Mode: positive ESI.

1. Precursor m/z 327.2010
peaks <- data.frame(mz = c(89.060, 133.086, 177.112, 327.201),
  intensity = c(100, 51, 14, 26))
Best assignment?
Best structure, with high confidence: heptaethylene glycol, OCCOCCOCCOCCOCCOCCOCCO (C14H30O8, [M+H]+). tR 100 s.
Ranked candidates for C14H30O8 [M+H]+: 98% heptaethylene glycol, OCCOCCOCCOCCOCCOCCOCCO; 2% not listed
Annotated peaks: m/z 89.060 C4H9O2+ from *CCOCCO; m/z 133.086 C6H13O3+ from *CCOCCOCCO; m/z 177.112 C8H17O4+ from *CCOCCOCCOCCO; m/z 327.201 precursor

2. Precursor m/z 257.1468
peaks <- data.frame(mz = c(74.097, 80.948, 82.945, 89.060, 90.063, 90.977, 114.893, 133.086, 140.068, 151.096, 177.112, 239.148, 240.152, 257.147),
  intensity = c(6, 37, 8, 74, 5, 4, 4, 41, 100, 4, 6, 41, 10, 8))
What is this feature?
Composition C10H22N2NaO4+; not identified further. Another ion of the same compound would help confirm this. tR 98 s.
Annotated peaks: m/z 74.097 C4H12N+; m/z 89.060 C4H9O2+; m/z 133.086 C6H13O3+; m/z 140.068 C5H11NNaO2+; m/z 177.112 C8H17O4+ loss of C2H5N2Na; m/z 257.147 precursor

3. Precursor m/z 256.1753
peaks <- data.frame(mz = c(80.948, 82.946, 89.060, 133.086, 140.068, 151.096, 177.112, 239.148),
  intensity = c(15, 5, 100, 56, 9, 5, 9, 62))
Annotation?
Best structure, with high confidence: pentaethylene glycol, OCCOCCOCCOCCOCCO (C10H22O6, [M+NH4]+). tR 100 s.
Ranked candidates for C10H22O6 [M+NH4]+: 90% pentaethylene glycol, OCCOCCOCCOCCOCCO; 10% not listed
Annotated peaks: m/z 89.060 C4H9O2+ from *CCOCCO; m/z 133.086 C6H13O3+ from *CCOCCOCCO; m/z 151.096 C6H15O4+ from *OCCOCCOCCO; m/z 177.112 C8H17O4+ from *CCOCCOCCOCCO

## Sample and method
Mass spectrometer: Q-Exactive MS
Study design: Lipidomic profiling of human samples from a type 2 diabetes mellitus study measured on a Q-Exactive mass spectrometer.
Run type: pooled QC
Title: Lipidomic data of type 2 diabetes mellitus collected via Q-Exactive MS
